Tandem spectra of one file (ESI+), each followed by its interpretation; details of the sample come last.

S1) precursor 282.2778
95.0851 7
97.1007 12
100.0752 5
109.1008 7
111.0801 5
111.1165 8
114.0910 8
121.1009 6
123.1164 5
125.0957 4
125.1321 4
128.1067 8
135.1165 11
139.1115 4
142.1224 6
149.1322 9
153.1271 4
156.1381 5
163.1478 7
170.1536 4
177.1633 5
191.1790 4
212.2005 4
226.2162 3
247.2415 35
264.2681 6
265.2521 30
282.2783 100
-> C18H35NO, seen as [M+H]+: FA 18:1 amide. RT = 12.9 min.
Fragment ions: 282.2783 C18H36NO+ (precursor) | 265.2521 C18H33O+ | 247.2415 C18H31+ | 226.2162 C14H28NO+ | 212.2005 C13H26NO+ | 170.1536 C10H20NO+ | 156.1381 C9H18NO+ | 153.1271 C10H17O+ | 149.1322 C11H17+ | 142.1224 C8H16NO+ | 139.1115 C9H15O+ | 135.1165 C10H15+ | 128.1067 C7H14NO+ | 125.1321 C9H17+ | 125.0957 C8H13O+ | 123.1164 C9H15+ | 121.1009 C9H13+ | 114.0910 C6H12NO+ | 111.1165 C8H15+ | 111.0801 C7H11O+ | 109.1008 C8H13+ | 100.0752 C5H10NO+ | 97.1007 C7H13+ | 95.0851 C7H11+

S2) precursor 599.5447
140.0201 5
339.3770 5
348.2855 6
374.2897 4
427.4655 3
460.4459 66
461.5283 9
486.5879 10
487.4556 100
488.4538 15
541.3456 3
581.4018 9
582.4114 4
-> No confident match or formula. RT = 12.9 min

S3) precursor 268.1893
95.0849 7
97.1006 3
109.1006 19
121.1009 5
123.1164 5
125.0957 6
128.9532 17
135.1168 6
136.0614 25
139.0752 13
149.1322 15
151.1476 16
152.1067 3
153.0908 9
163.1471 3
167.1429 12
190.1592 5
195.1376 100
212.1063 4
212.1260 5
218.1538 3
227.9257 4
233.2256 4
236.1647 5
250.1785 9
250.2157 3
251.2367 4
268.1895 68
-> The ion is C15H26NO3+. Estimated probability 0.99. RT = 10.6 min.
Fragment ions: 268.1895 C15H26NO3+ (precursor) | 250.1785 C15H24NO2+ | 236.1647 C14H22NO2+ | 195.1376 C12H19O2+ | 190.1592 C13H20N+ | 167.1429 C11H19O+ | 153.0908 C9H13O2+ | 151.1476 C11H19+ | 149.1322 C11H17+ | 139.0752 C8H11O2+ | 135.1168 C10H15+ | 125.0957 C8H13O+ | 123.1164 C9H15+ | 121.1009 C9H13+ | 109.1006 C8H13+ | 95.0849 C7H11+

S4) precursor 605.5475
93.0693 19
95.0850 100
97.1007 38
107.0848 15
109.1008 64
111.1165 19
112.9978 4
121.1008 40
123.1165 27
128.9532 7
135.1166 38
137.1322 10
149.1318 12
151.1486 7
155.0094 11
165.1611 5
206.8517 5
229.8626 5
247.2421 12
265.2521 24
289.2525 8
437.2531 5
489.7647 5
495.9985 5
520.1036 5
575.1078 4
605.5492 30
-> The ion is C39H73O4+. Estimated probability 1.00. RT = 11.8 min.
Fragment ions: 605.5492 C39H73O4+ (precursor) | 289.2525 C20H33O+ | 265.2521 C18H33O+ | 247.2421 C18H31+ | 151.1486 C11H19+ | 149.1318 C11H17+ | 137.1322 C10H17+ | 135.1166 C10H15+ | 123.1165 C9H15+ | 121.1008 C9H13+ | 111.1165 C8H15+ | 109.1008 C8H13+ | 107.0848 C8H11+ | 97.1007 C7H13+ | 95.0850 C7H11+ | 93.0693 C7H9+

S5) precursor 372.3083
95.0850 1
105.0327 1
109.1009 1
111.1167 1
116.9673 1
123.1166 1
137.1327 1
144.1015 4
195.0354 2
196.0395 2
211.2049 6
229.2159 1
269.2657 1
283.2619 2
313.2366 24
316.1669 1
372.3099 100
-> The ion is C21H42NO4+. Estimated probability 1.00. RT = 13.4 min.
Fragment ions: 372.3099 C21H42NO4+ (precursor) | 313.2366 C18H33O4+ | 283.2619 C18H35O2+ | 229.2159 C14H29O2+ | 211.2049 C14H27O+ | 144.1015 C7H14NO2+ | 109.1009 C8H13+ | 95.0850 C7H11+

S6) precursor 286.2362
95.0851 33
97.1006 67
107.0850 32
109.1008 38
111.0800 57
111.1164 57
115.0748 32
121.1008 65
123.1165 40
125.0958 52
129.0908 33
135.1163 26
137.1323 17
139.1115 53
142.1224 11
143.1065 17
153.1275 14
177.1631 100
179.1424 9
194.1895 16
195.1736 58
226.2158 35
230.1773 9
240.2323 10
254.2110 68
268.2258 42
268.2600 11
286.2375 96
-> C16H32NO3+; most likely C16H31NO3 as [M+H]+. No structure assigned. Estimated probability 0.82. RT = 11.5 min.
Fragment ions: 286.2375 C16H32NO3+ (precursor) | 268.2258 C16H30NO2+ | 254.2110 C15H28NO2+ | 240.2323 C15H30NO+ | 226.2158 C14H28NO+ | 195.1736 C13H23O+ | 194.1895 C13H24N+ | 177.1631 C13H21+ | 153.1275 C10H17O+ | 143.1065 C8H15O2+ | 142.1224 C8H16NO+ | 139.1115 C9H15O+ | 137.1323 C10H17+ | 135.1163 C10H15+ | 129.0908 C7H13O2+ | 125.0958 C8H13O+ | 123.1165 C9H15+ | 121.1008 C9H13+ | 115.0748 C6H11O2+ | 111.1164 C8H15+ | 111.0800 C7H11O+ | 109.1008 C8H13+ | 107.0850 C8H11+ | 97.1006 C7H13+ | 95.0851 C7H11+

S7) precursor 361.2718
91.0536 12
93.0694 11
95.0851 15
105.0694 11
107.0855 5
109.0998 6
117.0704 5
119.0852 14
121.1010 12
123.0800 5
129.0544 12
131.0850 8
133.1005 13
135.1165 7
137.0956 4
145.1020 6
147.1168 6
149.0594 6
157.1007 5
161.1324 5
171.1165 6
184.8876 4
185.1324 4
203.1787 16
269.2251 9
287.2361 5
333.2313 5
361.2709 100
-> The ion is C23H37O3+. Estimated probability 1.00. RT = 12.2 min.
Fragment ions: 361.2709 C23H37O3+ (precursor) | 287.2361 C20H31O+ | 269.2251 C20H29+ | 203.1787 C15H23+ | 185.1324 C14H17+ | 171.1165 C13H15+ | 161.1324 C12H17+ | 157.1007 C12H13+ | 149.0594 C9H9O2+ | 147.1168 C11H15+ | 137.0956 C9H13O+ | 135.1165 C10H15+ | 133.1005 C10H13+ | 131.0850 C10H11+ | 129.0544 C6H9O3+ | 123.0800 C8H11O+ | 121.1010 C9H13+ | 119.0852 C9H11+ | 117.0704 C9H9+ | 107.0855 C8H11+ | 105.0694 C8H9+ | 95.0851 C7H11+ | 93.0694 C7H9+ | 91.0536 C7H7+

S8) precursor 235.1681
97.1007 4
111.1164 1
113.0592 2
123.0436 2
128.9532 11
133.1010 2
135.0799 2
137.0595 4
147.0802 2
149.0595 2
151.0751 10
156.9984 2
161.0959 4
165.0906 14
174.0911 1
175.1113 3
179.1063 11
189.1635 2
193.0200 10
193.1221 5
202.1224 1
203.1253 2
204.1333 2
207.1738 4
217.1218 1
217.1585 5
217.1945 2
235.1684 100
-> C15H23O2+; most likely C15H22O2 as [M+H]+. No structure assigned. Estimated probability 0.92. RT = 13.4 min.
Fragment ions: 235.1684 C15H23O2+ (precursor) | 217.1585 C15H21O+ | 207.1738 C14H23O+ | 193.1221 C12H17O2+ | 189.1635 C14H21+ | 179.1063 C11H15O2+ | 175.1113 C12H15O+ | 165.0906 C10H13O2+ | 161.0959 C11H13O+ | 151.0751 C9H11O2+ | 149.0595 C9H9O2+ | 147.0802 C10H11O+ | 137.0595 C8H9O2+ | 135.0799 C9H11O+ | 133.1010 C10H13+ | 123.0436 C7H7O2+ | 113.0592 C6H9O2+ | 111.1164 C8H15+ | 97.1007 C7H13+

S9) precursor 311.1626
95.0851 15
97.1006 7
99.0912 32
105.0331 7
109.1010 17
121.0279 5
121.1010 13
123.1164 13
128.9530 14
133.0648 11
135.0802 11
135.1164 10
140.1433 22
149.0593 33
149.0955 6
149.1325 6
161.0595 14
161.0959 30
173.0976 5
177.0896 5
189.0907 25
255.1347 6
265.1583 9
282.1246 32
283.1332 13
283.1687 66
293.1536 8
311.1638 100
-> C20H23O3+; most likely C20H22O3 as [M+H]+. No structure assigned. Estimated probability 0.94. RT = 11.2 min.
Fragment ions: 311.1638 C20H23O3+ (precursor) | 293.1536 C20H21O2+ | 283.1687 C19H23O2+ | 283.1332 C18H19O3+ | 282.1246 C18H18O3+• | 265.1583 C19H21O+ | 189.0907 C12H13O2+ | 177.0896 C11H13O2+ | 161.0959 C11H13O+ | 161.0595 C10H9O2+ | 149.1325 C11H17+ | 149.0955 C10H13O+ | 149.0593 C9H9O2+ | 135.1164 C10H15+ | 135.0802 C9H11O+ | 133.0648 C9H9O+ | 123.1164 C9H15+ | 121.1010 C9H13+ | 121.0279 C7H5O2+ | 109.1010 C8H13+ | 105.0331 C7H5O+ | 97.1006 C7H13+ | 95.0851 C7H11+

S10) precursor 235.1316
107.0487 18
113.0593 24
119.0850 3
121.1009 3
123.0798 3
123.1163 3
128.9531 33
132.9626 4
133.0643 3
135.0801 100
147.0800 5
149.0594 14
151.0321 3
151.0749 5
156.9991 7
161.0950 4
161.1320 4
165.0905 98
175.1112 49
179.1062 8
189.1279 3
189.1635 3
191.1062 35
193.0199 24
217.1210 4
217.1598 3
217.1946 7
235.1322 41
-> The ion is C14H19O3+. Estimated probability 0.99. RT = 11.4 min.
Fragment ions: 235.1322 C14H19O3+ (precursor) | 217.1210 C14H17O2+ | 191.1062 C12H15O2+ | 179.1062 C11H15O2+ | 175.1112 C12H15O+ | 165.0905 C10H13O2+ | 161.1320 C12H17+ | 151.0749 C9H11O2+ | 149.0594 C9H9O2+ | 147.0800 C10H11O+ | 135.0801 C9H11O+ | 113.0593 C6H9O2+ | 107.0487 C7H7O+

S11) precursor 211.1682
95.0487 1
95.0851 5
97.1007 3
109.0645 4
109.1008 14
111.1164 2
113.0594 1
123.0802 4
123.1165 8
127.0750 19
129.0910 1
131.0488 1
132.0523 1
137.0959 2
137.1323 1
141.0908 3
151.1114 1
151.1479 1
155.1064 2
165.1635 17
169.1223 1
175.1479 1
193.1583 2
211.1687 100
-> C13H23O2+; most likely C13H22O2 as [M+H]+. No structure assigned. Estimated probability 0.99. RT = 11.4 min.
Fragment ions: 211.1687 C13H23O2+ (precursor) | 193.1583 C13H21O+ | 165.1635 C12H21+ | 155.1064 C9H15O2+ | 151.1479 C11H19+ | 151.1114 C10H15O+ | 141.0908 C8H13O2+ | 137.1323 C10H17+ | 137.0959 C9H13O+ | 127.0750 C7H11O2+ | 123.1165 C9H15+ | 123.0802 C8H11O+ | 113.0594 C6H9O2+ | 111.1164 C8H15+ | 109.1008 C8H13+ | 109.0645 C7H9O+ | 97.1007 C7H13+ | 95.0851 C7H11+ | 95.0487 C6H7O+
Chance of each structure for C13H22O2 [M+H]+: 2-heptyl-3,4-dimethyl-2H-furan-5-one, CCCCCCCC1OC(=O)C(C)=C1C (0.17) | 5-methyl-3-(5-methylheptyl)furan-2(5H)-one, CCC(C)CCCCC1=CC(C)OC1=O (0.04) | 3-nonylideneoxolan-2-one, CCCCCCCCC=C1CCOC1=O (0.03) | not listed (0.76)

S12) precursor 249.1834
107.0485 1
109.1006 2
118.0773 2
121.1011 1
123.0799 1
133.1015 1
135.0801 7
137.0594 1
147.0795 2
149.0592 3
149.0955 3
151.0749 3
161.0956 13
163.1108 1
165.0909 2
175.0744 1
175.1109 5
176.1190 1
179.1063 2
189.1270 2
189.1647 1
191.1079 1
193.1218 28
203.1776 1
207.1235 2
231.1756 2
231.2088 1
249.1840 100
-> The ion is C16H25O2+. Estimated probability 1.00. RT = 13.0 min.
Fragment ions: 249.1840 C16H25O2+ (precursor) | 193.1218 C12H17O2+ | 189.1270 C13H17O+ | 179.1063 C11H15O2+ | 175.1109 C12H15O+ | 165.0909 C10H13O2+ | 161.0956 C11H13O+ | 151.0749 C9H11O2+ | 149.0955 C10H13O+ | 149.0592 C9H9O2+ | 147.0795 C10H11O+ | 137.0594 C8H9O2+ | 135.0801 C9H11O+ | 109.1006 C8H13+

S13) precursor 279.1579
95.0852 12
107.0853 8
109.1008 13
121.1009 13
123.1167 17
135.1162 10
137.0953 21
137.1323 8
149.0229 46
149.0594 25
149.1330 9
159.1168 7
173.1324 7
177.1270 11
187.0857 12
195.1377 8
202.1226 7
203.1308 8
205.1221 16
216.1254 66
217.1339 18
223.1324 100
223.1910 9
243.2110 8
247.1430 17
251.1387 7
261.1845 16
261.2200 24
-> The ion is C16H23O4+. Estimated probability 0.94. RT = 11.9 min.
Fragment ions: 223.1324 C13H19O3+ | 205.1221 C13H17O2+ | 195.1377 C12H19O2+ | 177.1270 C12H17O+ | 173.1324 C13H17+ | 159.1168 C12H15+ | 149.1330 C11H17+ | 149.0594 C9H9O2+ | 149.0229 C8H5O3+ | 137.1323 C10H17+ | 137.0953 C9H13O+ | 135.1162 C10H15+ | 123.1167 C9H15+ | 121.1009 C9H13+ | 109.1008 C8H13+ | 107.0853 C8H11+ | 95.0852 C7H11+

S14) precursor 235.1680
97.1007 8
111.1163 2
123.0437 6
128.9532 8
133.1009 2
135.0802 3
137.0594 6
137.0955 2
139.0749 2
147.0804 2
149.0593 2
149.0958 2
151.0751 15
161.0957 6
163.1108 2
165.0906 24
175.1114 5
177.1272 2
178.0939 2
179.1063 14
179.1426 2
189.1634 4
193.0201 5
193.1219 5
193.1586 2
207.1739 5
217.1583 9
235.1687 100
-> C15H23O2+; most likely C15H22O2 as [M+H]+. No structure assigned. Estimated probability 0.93. RT = 12.3 min.
Fragment ions: 235.1687 C15H23O2+ (precursor) | 217.1583 C15H21O+ | 207.1739 C14H23O+ | 193.1586 C13H21O+ | 193.1219 C12H17O2+ | 189.1634 C14H21+ | 179.1426 C12H19O+ | 179.1063 C11H15O2+ | 177.1272 C12H17O+ | 175.1114 C12H15O+ | 165.0906 C10H13O2+ | 163.1108 C11H15O+ | 161.0957 C11H13O+ | 151.0751 C9H11O2+ | 149.0958 C10H13O+ | 149.0593 C9H9O2+ | 147.0804 C10H11O+ | 139.0749 C8H11O2+ | 137.0955 C9H13O+ | 137.0594 C8H9O2+ | 135.0802 C9H11O+ | 133.1009 C10H13+ | 123.0437 C7H7O2+ | 111.1163 C8H15+ | 97.1007 C7H13+

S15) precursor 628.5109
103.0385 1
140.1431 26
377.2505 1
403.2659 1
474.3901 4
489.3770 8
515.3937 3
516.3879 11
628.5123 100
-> Level 4: C36H70NO7+. RT = 11.6 min.
Fragment ions: 628.5123 C36H70NO7+ (precursor) | 516.3879 C28H54NO7+ | 515.3937 C29H55O7+ | 489.3770 C27H53O7+ | 140.1431 C9H18N+ | 103.0385 C4H7O3+

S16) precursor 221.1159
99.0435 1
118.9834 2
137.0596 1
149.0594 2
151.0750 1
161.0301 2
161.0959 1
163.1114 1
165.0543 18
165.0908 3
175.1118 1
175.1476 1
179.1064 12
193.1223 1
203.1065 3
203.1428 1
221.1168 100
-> The ion is C13H17O3+. Estimated probability 1.00. RT = 12.1 min.
Fragment ions: 221.1168 C13H17O3+ (precursor) | 203.1065 C13H15O2+ | 193.1223 C12H17O2+ | 179.1064 C11H15O2+ | 175.1118 C12H15O+ | 165.0908 C10H13O2+ | 165.0543 C9H9O3+ | 161.0959 C11H13O+ | 149.0594 C9H9O2+ | 137.0596 C8H9O2+

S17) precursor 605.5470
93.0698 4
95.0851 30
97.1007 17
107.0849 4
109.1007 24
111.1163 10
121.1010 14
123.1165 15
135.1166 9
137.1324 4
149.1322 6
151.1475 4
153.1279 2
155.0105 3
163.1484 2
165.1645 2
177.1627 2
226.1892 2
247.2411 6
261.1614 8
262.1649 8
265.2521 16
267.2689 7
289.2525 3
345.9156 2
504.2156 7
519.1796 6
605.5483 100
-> C39H73O4+; most likely C39H74O5 as [M+H-H2O]+. No structure assigned. Likely class: Glycerolipids. Estimated probability 0.91. RT = 12.8 min.
Fragment ions: 605.5483 C39H73O4+ (precursor) | 289.2525 C20H33O+ | 267.2689 C18H35O+ | 265.2521 C18H33O+ | 247.2411 C18H31+ | 177.1627 C13H21+ | 163.1484 C12H19+ | 153.1279 C10H17O+ | 151.1475 C11H19+ | 149.1322 C11H17+ | 137.1324 C10H17+ | 135.1166 C10H15+ | 123.1165 C9H15+ | 121.1010 C9H13+ | 111.1163 C8H15+ | 109.1007 C8H13+ | 107.0849 C8H11+ | 97.1007 C7H13+ | 95.0851 C7H11+ | 93.0698 C7H9+

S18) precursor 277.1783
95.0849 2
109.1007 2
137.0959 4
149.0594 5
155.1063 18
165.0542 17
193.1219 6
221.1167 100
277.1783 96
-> The ion is C17H25O3+. Estimated probability 1.00. RT = 11.0 min.
Fragment ions: 277.1783 C17H25O3+ (precursor) | 221.1167 C13H17O3+ | 193.1219 C12H17O2+ | 165.0542 C9H9O3+ | 155.1063 C9H15O2+ | 149.0594 C9H9O2+ | 137.0959 C9H13O+

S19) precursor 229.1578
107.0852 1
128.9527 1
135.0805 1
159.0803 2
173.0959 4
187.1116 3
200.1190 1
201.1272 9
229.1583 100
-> The ion is C16H21O+. Estimated probability 0.99. RT = 12.3 min.
Fragment ions: 229.1583 C16H21O+ (precursor) | 201.1272 C14H17O+ | 200.1190 C14H16O+• | 187.1116 C13H15O+ | 173.0959 C12H13O+ | 159.0803 C11H11O+ | 135.0805 C9H11O+ | 107.0852 C8H11+

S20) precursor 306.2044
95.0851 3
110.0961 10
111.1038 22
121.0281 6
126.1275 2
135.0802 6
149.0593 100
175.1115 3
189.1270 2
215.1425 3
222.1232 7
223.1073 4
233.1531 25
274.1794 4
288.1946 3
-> The ion is C18H28NO3+. Estimated probability 0.97. RT = 12.2 min.
Fragment ions: 274.1794 C17H24NO2+ | 233.1531 C15H21O2+ | 149.0593 C9H9O2+ | 135.0802 C9H11O+ | 121.0281 C7H5O2+ | 110.0961 C7H12N+

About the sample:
Organism or sample type: Homo sapiens
Acquired on: LTQ Orbitrap Velos
Method: lipidomics, positive mode
Material: Calu-3 2B4 cells
Time: 0 hours
Treatment: MERS-CoV delta35 mutant infection
Dataset: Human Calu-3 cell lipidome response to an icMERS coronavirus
